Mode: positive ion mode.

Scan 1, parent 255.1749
[255.1748:1.00](C18H23O+ (precursor)) [199.1117:0.34](C14H15O+ (C4H8 lost)) [157.1013:0.28](C12H13+ (C6H10O lost)) [197.1324:0.28](C15H17+ (C3H6O lost)) [121.1014:0.19](C9H13+)
[123.0806:0.16](C8H11O+) [213.1637:0.16](C16H21+ (C2H2O lost)) [171.1168:0.15](C13H15+ (C5H8O lost)) [145.1012:0.14](C11H13+) [95.0858:0.14](C7H11+)
[85.0650:0.13](C5H9O+) [99.0808:0.13](C6H11O+) [97.0651:0.13](C6H9O+) [195.1168:0.13](C15H15+ (C3H8O lost)) [119.0857:0.13](C9H11+)
[109.1015:0.13](C8H13+) [99.0443:0.12] [211.1483:0.12](C16H19+ (C2H4O lost)) [237.1858:0.11] [125.0962:0.11](C8H13O+)
[161.1324:0.11](C12H17+ (C6H6O lost)) [237.1640:0.10](C18H21+ (H2O lost)) [109.0650:0.10](C7H9O+) [133.1012:0.10](C10H13+) [69.0699:0.10](C5H9+)
[213.1282:0.09](C15H17O+ (C3H6 lost)) [173.1324:0.09](C13H17+ (C5H6O lost)) [159.1169:0.09](C12H15+ (C6H8O lost))
Assignment: The ion is C18H23O+. Retention time: 5.6 min.

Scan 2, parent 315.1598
[155.0704:1.00](C8H11O3+) [91.0545:0.92](C7H7+) [315.1596:0.89](C19H23O4+ (precursor)) [193.0858:0.62](C11H13O3+) [241.1224:0.52](C16H17O2+ (C3H6O2 lost))
[95.0858:0.41](C7H11+) [297.1496:0.40](C19H21O3+ (H2O lost)) [81.0701:0.39](C6H9+) [109.1014:0.35](C8H13+) [213.1275:0.33](C15H17O+)
[195.1015:0.33](C11H15O3+) [109.0651:0.29](C7H9O+) [279.2320:0.29] [141.0545:0.28](C7H9O3+) [127.0755:0.26](C7H11O2+)
[137.0596:0.26](C8H9O2+) [123.1170:0.23](C9H15+) [121.1014:0.23](C9H13+) [85.0649:0.22](C5H9O+) [135.1168:0.20](C10H15+)
[179.0704:0.19](C10H11O3+) [195.1172:0.18](C15H15+) [107.0859:0.18](C8H11+) [69.0699:0.18](C5H9+) [137.1326:0.17](C10H17+)
[93.0702:0.17](C7H9+) [243.2112:0.16] [261.2216:0.15]
Assignment: The ion is C19H23O4+. Retention time: 5.6 min.

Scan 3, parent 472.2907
[130.1591:1.00] [275.2009:0.92](C18H27O2+) [91.0545:0.58](C7H7+) [95.0858:0.57](C7H11+) [74.0965:0.55]
[173.1325:0.53](C13H17+) [119.0857:0.50](C9H11+) [133.1012:0.49](C10H13+) [105.0703:0.43](C8H9+) [147.1170:0.31](C11H15+)
[67.0543:0.31](C5H7+) [81.0701:0.29](C6H9+) [93.0702:0.27](C7H9+) [131.0855:0.26](C10H11+) [107.0859:0.25](C8H11+)
[161.1325:0.25](C12H17+) [145.1012:0.22](C11H13+) [109.1015:0.22](C8H13+) [121.1014:0.21](C9H13+) [169.1013:0.20](C13H13+)
[159.1169:0.20](C12H15+) [79.0543:0.19](C6H7+) [69.0699:0.17](C5H9+) [183.1164:0.16](C14H15+) [117.0700:0.15](C9H9+)
[257.1901:0.14](C18H25O+) [157.1012:0.14](C12H13+) [97.0651:0.14](C6H9O+)
Assignment: Best ion formula, uncertain: C24H42NO8+. Retention time: 5.6 min.

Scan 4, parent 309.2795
[223.2058:1.00](C15H27O+ (C5H10O lost)) [99.0807:0.70](C6H11O+) [81.0700:0.61](C6H9+) [309.2792:0.57](C20H37O2+ (precursor)) [109.1015:0.53](C8H13+)
[127.1118:0.47](C8H15O+) [95.0858:0.46](C7H11+) [83.0856:0.34](C6H11+) [123.1170:0.30](C9H15+) [69.0699:0.26](C5H9+)
[107.0859:0.26](C8H11+) [121.1013:0.24](C9H13+) [135.1168:0.23](C10H15+) [71.0492:0.23](C4H7O+) [205.1951:0.20](C15H25+)
[97.0651:0.19](C6H9O+) [97.1015:0.16](C7H13+) [93.0702:0.16](C7H9+) [149.1326:0.15](C11H17+) [85.0649:0.14](C5H9O+)
[155.1067:0.14](C9H15O2+) [123.0805:0.14](C8H11O+) [291.2678:0.13](C20H35O+ (H2O lost)) [111.0807:0.13](C7H11O+) [163.1481:0.13](C12H19+)
[291.1956:0.13] [137.1324:0.12](C10H17+) [57.0701:0.12](C4H9+)
Assignment: Ion C20H37O2+, likely [M+H]+ of C20H36O2; structure open. Retention time: 5.7 min.

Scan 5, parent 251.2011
[251.2010:1.00](C16H27O2+ (precursor)) [95.0858:0.79](C7H11+) [109.1015:0.62](C8H13+) [81.0700:0.58](C6H9+) [215.1797:0.34](C16H23+ (2 H2O lost))
[121.1013:0.32](C9H13+) [59.0494:0.32](C3H7O+) [67.0543:0.31](C5H7+) [233.1902:0.30](C16H25O+ (H2O lost)) [107.0858:0.29](C8H11+)
[123.1169:0.28](C9H15+) [93.0702:0.25](C7H9+) [135.1167:0.24](C10H15+) [161.1325:0.23](C12H17+ (C4H10O2 lost)) [133.1013:0.19](C10H13+)
[147.1169:0.19](C11H15+) [119.0856:0.19](C9H11+) [69.0699:0.17](C5H9+) [123.0806:0.17](C8H11O+) [83.0857:0.17](C6H11+)
[233.1546:0.16] [97.1015:0.16](C7H13+) [111.0808:0.15](C7H11O+) [159.1169:0.15] [145.1013:0.15]
[57.0338:0.15](C3H5O+) [125.0963:0.13](C8H13O+) [137.1324:0.12](C10H17+)
Assignment: The ion is C16H27O2+. Retention time: 5.7 min.

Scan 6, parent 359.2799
[81.0700:1.00](C6H9+) [121.1014:0.82](C9H13+) [323.2590:0.75](C20H35O3+ (2 H2O lost)) [109.1015:0.73](C8H13+) [95.0858:0.72](C7H11+)
[123.1170:0.72](C9H15+) [305.2480:0.67](C20H33O2+ (3 H2O lost)) [107.0858:0.63](C8H11+) [93.0702:0.59](C7H9+) [71.0492:0.50](C4H7O+)
[135.1168:0.49](C10H15+) [85.0649:0.48](C5H9O+) [111.0806:0.44](C7H11O+) [147.1169:0.42](C11H15+) [119.0858:0.41](C9H11+)
[201.1637:0.38] [133.1012:0.36](C10H13+) [99.0807:0.36](C6H11O+) [149.1325:0.36](C11H17+) [105.0702:0.35](C8H9+)
[97.0651:0.34](C6H9O+) [159.1169:0.33](C12H15+) [127.1118:0.33](C8H15O+) [189.1639:0.32](C14H21+) [169.1223:0.31](C10H17O2+)
[69.0699:0.31](C5H9+) [161.1326:0.31](C12H17+) [125.0963:0.30](C8H13O+)
Assignment: Ion C20H39O5+, likely [M+H]+ of C20H38O5; structure open. Likely class: Prenol lipids. Retention time: 5.7 min.

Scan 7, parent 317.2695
[81.0700:1.00](C6H9+) [109.1015:0.93](C8H13+) [95.0858:0.85](C7H11+) [135.1168:0.58](C10H15+) [281.2476:0.53](C18H33O2+ (2 H2O lost))
[99.0808:0.51](C6H11O+) [121.1013:0.48](C9H13+) [175.1482:0.47] [123.1170:0.45](C9H15+) [137.1324:0.45](C10H17+)
[107.0859:0.40](C8H11+) [263.2372:0.40](C18H31O+ (3 H2O lost)) [93.0702:0.36](C7H9+) [245.2266:0.36] [119.0857:0.35](C9H11+)
[69.0699:0.31](C5H9+) [189.1637:0.30] [149.1325:0.29](C11H17+) [133.1011:0.24](C10H13+) [163.1480:0.23]
[139.1118:0.23](C9H15O+) [85.0649:0.22](C5H9O+) [147.1170:0.21](C11H15+) [113.0963:0.21](C7H13O+) [299.1999:0.20]
[83.0857:0.20](C6H11+) [105.0702:0.18](C8H9+) [193.1591:0.15]
Assignment: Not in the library, but it fragments like FA 18:1;O2 offset by +2.0157 = +H2. So [M+H]+ of C18H36O4. Treat the relationship as a lead only. Retention time: 5.7 min.

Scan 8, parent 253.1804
[253.1799:1.00](C15H25O3+ (precursor)) [235.1696:0.49](C15H23O2+ (H2O lost)) [165.1275:0.44](C11H17O+ (C4H8O2 lost)) [89.0599:0.23] [125.0962:0.19](C8H13O+)
[71.0492:0.18](C4H7O+) [95.0858:0.14](C7H11+) [109.1015:0.14](C8H13+) [69.0700:0.13](C5H9+) [179.1068:0.13](C11H15O2+ (C4H10O lost))
[107.0859:0.11](C8H11+) [85.0649:0.11](C5H9O+) [81.0700:0.10](C6H9+) [95.0494:0.10](C6H7O+) [115.0756:0.10](C6H11O2+)
[123.0806:0.10](C8H11O+) [217.1590:0.09] [121.1014:0.09](C9H13+) [133.1012:0.08](C10H13+) [135.1169:0.08](C10H15+)
[119.0858:0.08](C9H11+) [147.1170:0.07](C11H15+) [93.0703:0.07](C7H9+) [123.1170:0.07](C9H15+) [113.0600:0.07](C6H9O2+)
[111.0807:0.07](C7H11O+) [159.1169:0.06](C12H15+ (C3H10O3 lost)) [149.0961:0.06]
Assignment: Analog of b-Caryophyllene oxide (C=C1CCC2OC2(C)CCC2C1CC2(C)C); mass difference +31.9898, +O2. Likely C15H24O3, observed as [M+H]+. The formula is firmer than the structure. Retention time: 5.8 min.

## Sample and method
Species named by the depositors: Cyanobacteria
MS platform: Q Exactive
Preparation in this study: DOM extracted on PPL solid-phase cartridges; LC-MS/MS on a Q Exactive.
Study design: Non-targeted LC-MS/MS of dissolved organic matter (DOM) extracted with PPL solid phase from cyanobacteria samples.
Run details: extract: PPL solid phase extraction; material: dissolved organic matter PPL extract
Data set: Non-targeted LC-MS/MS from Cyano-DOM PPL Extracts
